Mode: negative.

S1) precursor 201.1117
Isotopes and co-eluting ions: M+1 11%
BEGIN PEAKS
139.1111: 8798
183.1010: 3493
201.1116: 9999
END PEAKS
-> C10H18O4, seen as [M-H]-. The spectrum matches Sebacic acid, O=C(O)CCCCCCCCC(=O)O (MSI level 2). Shorthand FA 10:1;O2. Compound class: Lipids and lipid-like molecules > Fatty Acyls. Observed at 1.5 min. Energy setting: 30.
Peaks: 139.1111 C9H15O- loss of CH2O3 | 183.1010 C10H15O3- loss of H2O | 201.1116 C10H17O4- precursor

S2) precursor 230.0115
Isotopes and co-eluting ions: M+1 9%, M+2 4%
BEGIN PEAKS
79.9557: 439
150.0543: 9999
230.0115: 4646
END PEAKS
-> Best structure, with high confidence: Paracetamol sulfate, CC(=O)Nc1ccc(OS(=O)(=O)O)cc1 (C8H9NO5S, [M-H]-). Observed at 1.5 min. Energy setting: 30.
Candidates for C8H9NO5S [M-H]-, with the chance of each: Paracetamol sulfate, CC(=O)Nc1ccc(OS(=O)(=O)O)cc1 0.96 | not listed 0.04
Peaks: 150.0543 C8H8NO2- (*Oc1ccc(NC(C)=O)cc1) | 230.0115 C8H8NO5S- precursor

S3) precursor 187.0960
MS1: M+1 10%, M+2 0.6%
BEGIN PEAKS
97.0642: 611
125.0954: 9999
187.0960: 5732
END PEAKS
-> Azelaic acid, C9H16O4, [M-H]-, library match (level 2). SMILES O=C(O)CCCCCCCC(=O)O Shorthand FA 9:1;O2. (Fatty Acyls). Observed at 1.5 min. Energy setting: 30.
Peaks: 97.0642 C6H9O- loss of C3H6O3 | 125.0954 C8H13O- loss of CH2O3 | 187.0960 C9H15O4- precursor

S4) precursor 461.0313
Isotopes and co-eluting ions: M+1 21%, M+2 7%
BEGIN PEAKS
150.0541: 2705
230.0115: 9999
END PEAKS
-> Ion formula C16H17N2O10S2-; adduct and structure open. Observed at 1.5 min. Energy setting: 30.
Peaks: 150.0541 C8H8NO2-

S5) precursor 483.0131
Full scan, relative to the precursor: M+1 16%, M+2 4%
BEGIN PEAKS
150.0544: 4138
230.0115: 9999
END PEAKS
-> Ion formula C16H16N2NaO10S2-; adduct and structure open. This ion alone may not settle the call. Observed at 1.5 min. Energy setting: 30.
Peaks: 150.0544 C8H8NO2-

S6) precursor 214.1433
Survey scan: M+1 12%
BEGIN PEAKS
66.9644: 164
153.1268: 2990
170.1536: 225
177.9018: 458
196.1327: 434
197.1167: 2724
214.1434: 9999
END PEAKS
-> Likely formula C11H21NO3 ([M-H]-, ion C11H20NO3-). Likely class: Fatty Acyls. Observed at 1.5 min. Energy setting: 30.
Candidates for C11H21NO3 [M-H]-, with the chance of each: 11-amino-11-oxoundecanoic acid, NC(=O)CCCCCCCCCC(=O)O (in silico) 0.15 | not listed 0.85
Peaks: 153.1268 C10H17O- loss of CH3NO2 | 170.1536 C10H20NO- loss of CO2 | 196.1327 C11H18NO2- loss of H2O | 197.1167 C11H17O3- loss of NH3 | 214.1434 C11H20NO3- precursor

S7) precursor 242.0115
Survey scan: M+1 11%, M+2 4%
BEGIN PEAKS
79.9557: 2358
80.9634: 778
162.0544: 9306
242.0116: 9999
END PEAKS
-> Likely formula C9H9NO5S ([M-H]-, ion C9H8NO5S-). Likely class: Organic sulfuric acids and derivatives. Observed at 1.5 min. Energy setting: 30.
Peaks: 80.9634 HO3S- | 162.0544 C9H8NO2- loss of SO3 | 242.0116 C9H8NO5S- precursor

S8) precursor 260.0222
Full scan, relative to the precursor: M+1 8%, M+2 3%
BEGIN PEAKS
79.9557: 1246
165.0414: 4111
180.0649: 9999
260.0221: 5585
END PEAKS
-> Likely formula C9H11NO6S ([M-H]-, ion C9H10NO6S-). Observed at 1.5 min. Energy setting: 30.
Candidates for C9H11NO6S [M-H]-, with the chance of each: (4-acetamido-2-methoxyphenyl) hydrogen sulfate, COc1cc(NC(C)=O)ccc1OS(=O)(=O)O 0.33 | not listed 0.67
Peaks: 180.0649 C9H10NO3- loss of SO3 | 260.0221 C9H10NO6S- precursor

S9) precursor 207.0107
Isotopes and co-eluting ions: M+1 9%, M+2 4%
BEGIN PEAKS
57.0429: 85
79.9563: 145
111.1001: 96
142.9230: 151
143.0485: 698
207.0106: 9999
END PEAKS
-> Likely formula C10H8O3S ([M-H]-, ion C10H7O3S-). Observed at 1.5 min. Energy setting: 30.
Candidates for C10H8O3S [M-H]-, with the chance of each: 2-Naphthalenesulfonic acid, O=S(=O)(O)c1ccc2ccccc2c1 0.21 | 1-naphthalenesulfonate, O=S(=O)(O)c1cccc2ccccc12 0.18 | not listed 0.61
Peaks: 143.0485 C10H7O- loss of O2S | 207.0106 C10H7O3S- precursor

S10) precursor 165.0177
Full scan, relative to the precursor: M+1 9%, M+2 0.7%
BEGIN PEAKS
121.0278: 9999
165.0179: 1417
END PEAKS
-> Likely formula C8H6O4 ([M-H]-, ion C8H5O4-). Observed at 1.8 min. Energy setting: 30.
Peaks: 121.0278 C7H5O2- loss of CO2 | 165.0179 C8H5O4- precursor

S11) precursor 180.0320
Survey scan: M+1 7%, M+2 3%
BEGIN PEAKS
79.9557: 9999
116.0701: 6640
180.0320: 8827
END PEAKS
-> Likely formula C5H11NO4S ([M-H]-, ion C5H10NO4S-). Likely class: Organic sulfonic acids and derivatives. Observed at 2.1 min. Energy setting: 30.
Candidates for C5H11NO4S [M-H]-, with the chance of each: Acamprosate, CC(=O)NCCCS(=O)(=O)O 0.44 | 2-(propanoylamino)ethanesulfonic acid, CCC(=O)NCCS(=O)(=O)O 0.11 | not listed 0.45
Peaks: 116.0701 C5H10NO2- loss of O2S | 180.0320 C5H10NO4S- precursor

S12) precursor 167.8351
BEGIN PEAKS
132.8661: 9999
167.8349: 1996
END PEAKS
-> No annotation. Observed at 2.1 min. Energy setting: 30.

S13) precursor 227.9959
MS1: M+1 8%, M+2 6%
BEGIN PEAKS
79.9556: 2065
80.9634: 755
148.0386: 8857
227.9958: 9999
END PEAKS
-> Likely formula C8H7NO5S ([M-H]-, ion C8H6NO5S-). Observed at 2.1 min. Energy setting: 30.
Candidates for C8H7NO5S [M-H]-, with the chance of each: (2-oxo-1,3-dihydroindol-5-yl) hydrogen sulfate, O=C1Cc2cc(OS(=O)(=O)O)ccc2N1 0.24 | (5-hydroxy-1H-indol-6-yl) hydrogen sulfate, O=S(=O)(O)Oc1cc2[nH]ccc2cc1O 0.06 | 5,6-dihydroxyindole-1-sulfonic acid, O=S(=O)(O)n1ccc2cc(O)c(O)cc21 0.05 | not listed 0.65
Peaks: 80.9634 HO3S- | 148.0386 C8H6NO2- loss of SO3 | 227.9958 C8H6NO5S- precursor

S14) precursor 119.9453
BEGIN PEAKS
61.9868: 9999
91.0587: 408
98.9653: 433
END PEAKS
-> Not annotated. Observed at 2.2 min. Energy setting: 30.

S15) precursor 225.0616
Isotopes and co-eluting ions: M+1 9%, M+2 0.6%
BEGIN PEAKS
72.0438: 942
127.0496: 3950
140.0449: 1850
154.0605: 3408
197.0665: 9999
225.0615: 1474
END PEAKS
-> Ion formula C8H9N4O4-; adduct and structure open. Likely class: Organonitrogen compounds. Observed at 2.3 min. Energy setting: 30.
Peaks: 72.0438 C3H6NO- | 127.0496 C5H7N2O2- loss of C3H2N2O2 | 140.0449 C5H6N3O2- loss of C3H3NO2 | 154.0605 C6H8N3O2- loss of C2HNO2 | 197.0665 C7H9N4O3- loss of CO | 225.0615 C8H9N4O4- precursor

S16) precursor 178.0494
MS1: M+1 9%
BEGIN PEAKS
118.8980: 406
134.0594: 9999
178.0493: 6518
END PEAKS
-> Likely formula C9H9NO3 ([M-H]-, ion C9H8NO3-). Observed at 3.1 min. Energy setting: 30.
Candidates for C9H9NO3 [M-H]-, with the chance of each: 4-Acetamidobenzoic acid, CC(=O)Nc1ccc(C(=O)O)cc1 0.14 | Hippuric acid, O=C(O)CNC(=O)c1ccccc1 0.06 | not listed 0.80
Peaks: 134.0594 C8H8NO- loss of CO2 | 178.0493 C9H8NO3- precursor

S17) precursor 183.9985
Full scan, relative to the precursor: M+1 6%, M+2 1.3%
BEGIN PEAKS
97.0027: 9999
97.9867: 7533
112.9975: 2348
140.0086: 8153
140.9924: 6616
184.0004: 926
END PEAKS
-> Likely formula C5H3N3O5 ([M-H]-, ion C5H2N3O5-). Observed at 4.4 min. Energy setting: 30.
Candidates for C5H3N3O5 [M-H]-, with the chance of each: O=C=NC1(O)C(=O)NC(=O)NC1=O (in silico) 0.07 | O=C1NC(=O)C2(N1)OC(=O)NC2=O (in silico) 0.03 | not listed 0.90
Peaks: 97.0027 C3HN2O2- loss of C2HNO3 | 97.9867 C3NO3- loss of C2H2N2O2 | 112.9975 C3HN2O3- loss of C2HNO2 | 140.0086 C4H2N3O3- loss of CO2 | 140.9924 C4HN2O4- loss of HNCO

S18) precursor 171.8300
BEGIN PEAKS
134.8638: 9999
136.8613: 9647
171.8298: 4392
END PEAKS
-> Unassigned. Observed at 4.5 min. Energy setting: 30.

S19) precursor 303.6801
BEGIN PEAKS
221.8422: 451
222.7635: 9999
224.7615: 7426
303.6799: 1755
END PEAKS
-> Unassigned. Observed at 4.6 min. Energy setting: 30.

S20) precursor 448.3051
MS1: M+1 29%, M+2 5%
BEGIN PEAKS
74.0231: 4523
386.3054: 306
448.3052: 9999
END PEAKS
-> Ion formula C26H42NO5-; adduct and structure open. Likely class: Steroids and steroid derivatives. Observed at 4.8 min. Energy setting: 30.
Peaks: 74.0231 C2H4NO2- | 386.3054 C25H40NO2- loss of CH2O3 | 448.3052 C26H42NO5- precursor

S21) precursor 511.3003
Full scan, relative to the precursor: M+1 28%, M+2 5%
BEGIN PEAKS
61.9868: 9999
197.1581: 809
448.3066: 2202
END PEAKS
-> Unknown. Observed at 4.9 min. Energy setting: 30.

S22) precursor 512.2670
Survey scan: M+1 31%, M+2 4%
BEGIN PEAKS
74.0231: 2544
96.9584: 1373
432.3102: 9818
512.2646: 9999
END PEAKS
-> Best structure, with high confidence: Sulfoglycolithocholic acid, CC(CCC(=O)NCC(=O)O)C1CCC2C3CCC4CC(OS(=O)(=O)O)CCC4(C)C3CCC12C (C26H43NO7S, [M-H]-). Likely class: Steroids and steroid derivatives. Observed at 5.3 min. Energy setting: 30.
Candidates for C26H43NO7S [M-H]-, with the chance of each: Sulfoglycolithocholic acid, CC(CCC(=O)NCC(=O)O)C1CCC2C3CCC4CC(OS(=O)(=O)O)CCC4(C)C3CCC12C 0.97 | not listed 0.03
Peaks: 74.0231 C2H4NO2- glycinate | 96.9584 HO4S- hydrogen sulfate | 432.3102 C26H42NO4- loss of SO3 | 512.2646 C26H42NO7S- precursor

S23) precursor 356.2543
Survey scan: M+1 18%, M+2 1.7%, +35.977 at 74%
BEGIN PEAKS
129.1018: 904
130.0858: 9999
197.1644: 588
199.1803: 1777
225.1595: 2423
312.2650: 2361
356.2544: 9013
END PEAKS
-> Ion formula C18H34N3O4-; adduct and structure open. Observed at 5.6 min. Energy setting: 30.
Peaks: 129.1018 C6H13N2O- | 130.0858 C6H12NO2- | 197.1644 C11H21N2O- | 199.1803 C11H23N2O- | 225.1595 C12H21N2O2- | 312.2650 C17H34N3O2- loss of CO2 | 356.2544 C18H34N3O4- precursor

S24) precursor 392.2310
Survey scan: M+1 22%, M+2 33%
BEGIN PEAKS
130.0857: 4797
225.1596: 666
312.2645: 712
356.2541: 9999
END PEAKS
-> Likely formula C18H35N3O4 ([M+Cl]-, ion C18H35ClN3O4-). This ion alone may not settle the call. Observed at 5.6 min. Energy setting: 30.
Peaks: 130.0857 C6H12NO2- | 225.1596 C12H21N2O2- | 312.2645 C17H34N3O2- loss of CHClO2 | 356.2541 C18H34N3O4- loss of HCl

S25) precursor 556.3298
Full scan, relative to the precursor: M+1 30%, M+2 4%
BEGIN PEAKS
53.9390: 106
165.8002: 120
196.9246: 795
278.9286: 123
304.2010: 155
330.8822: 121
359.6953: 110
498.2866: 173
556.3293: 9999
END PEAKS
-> Unassigned. Observed at 5.7 min. Energy setting: 30.

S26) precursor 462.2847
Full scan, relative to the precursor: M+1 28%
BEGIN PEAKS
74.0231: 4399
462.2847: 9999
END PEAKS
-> Likely formula C26H41NO6 ([M-H]-, ion C26H40NO6-). Likely class: Steroids and steroid derivatives. Observed at 5.7 min. Energy setting: 30.
Peaks: 74.0231 C2H4NO2- | 462.2847 C26H40NO6- precursor

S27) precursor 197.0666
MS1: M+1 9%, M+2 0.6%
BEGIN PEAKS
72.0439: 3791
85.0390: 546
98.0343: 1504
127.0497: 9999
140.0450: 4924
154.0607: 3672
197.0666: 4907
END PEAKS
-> Putatively 5-Acetylamino-6-amino-3-methyluracil (C7H10N4O3, [M-H]-): CC(=O)Nc1c(N)[nH]c(=O)n(C)c1=O. (Organic nitrogen compounds / Organonitrogen compounds). Observed at 5.7 min. Energy setting: 30.
Peaks: 72.0439 C3H6NO- | 85.0390 C3H5N2O- | 98.0343 C3H4N3O- loss of C4H5NO2 | 127.0497 C5H7N2O2- loss of C2H2N2O | 140.0450 C5H6N3O2- (*c1c(N)[nH]c(=O)n(C)c1=O) | 154.0607 C6H8N3O2- loss of HNCO | 197.0666 C7H9N4O3- precursor

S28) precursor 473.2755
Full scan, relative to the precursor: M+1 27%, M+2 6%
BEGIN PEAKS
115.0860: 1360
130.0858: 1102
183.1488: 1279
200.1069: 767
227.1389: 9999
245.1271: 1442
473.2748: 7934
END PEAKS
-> Likely formula C25H38N4O5 ([M-H]-, ion C25H37N4O5-). Likely class: Polypeptides. Observed at 5.8 min. Energy setting: 30.
Candidates for C25H38N4O5 [M-H]-, with the chance of each: CC(C)CC(NC(=O)C1CCCN1C(=O)C(Cc1ccccc1)NC(=O)C(N)C(C)C)C(=O)O (in silico) 0.10 | CCC(C)C(NC(=O)C1CCCN1C(=O)C(Cc1ccccc1)NC(=O)C(N)C(C)C)C(=O)O (in silico) 0.09 | not listed 0.81
Peaks: 115.0860 C5H11N2O- | 130.0858 C6H12NO2- | 183.1488 C10H19N2O- | 200.1069 C13H14NO- | 245.1271 C14H17N2O2- | 473.2748 C25H37N4O5- precursor

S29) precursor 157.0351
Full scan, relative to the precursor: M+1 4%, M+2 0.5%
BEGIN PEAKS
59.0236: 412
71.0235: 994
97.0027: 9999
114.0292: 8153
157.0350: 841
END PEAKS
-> C4H6N4O3, seen as [M-H]-. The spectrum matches Allantoin, NC(=O)NC1NC(=O)NC1=O (MSI level 2). Alternative with the same formula: allantonin (NC(=O)Nc1[nH]c(=O)[nH]c1O). Class: Azoles. Observed at 5.8 min. Energy setting: 30.
Peaks: 71.0235 C2H3N2O- loss of C2H2N2O2 | 97.0027 C3HN2O2- loss of CH4N2O | 114.0292 C3H4N3O2- loss of HNCO | 157.0350 C4H5N4O3- precursor

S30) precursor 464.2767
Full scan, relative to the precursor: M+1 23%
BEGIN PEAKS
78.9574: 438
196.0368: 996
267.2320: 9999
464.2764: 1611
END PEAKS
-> lysophosphatidylethanolamine; LPE 17:1; C22H44NO7P; [M-H]-. Observed at 5.9 min. Energy setting: 30.
Peaks: 78.9574 O3P- | 267.2320 C17H31O2- | 464.2764 C22H43NO7P- precursor

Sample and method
Species: Homo sapiens
Acquired on: Thermo Q Exactive Plus Orbitrap
Method: HILIC, negative mode
Time: time point 19
Material: jejunum lumen supernatant
Sample metadata: factor: Time point 19
Title: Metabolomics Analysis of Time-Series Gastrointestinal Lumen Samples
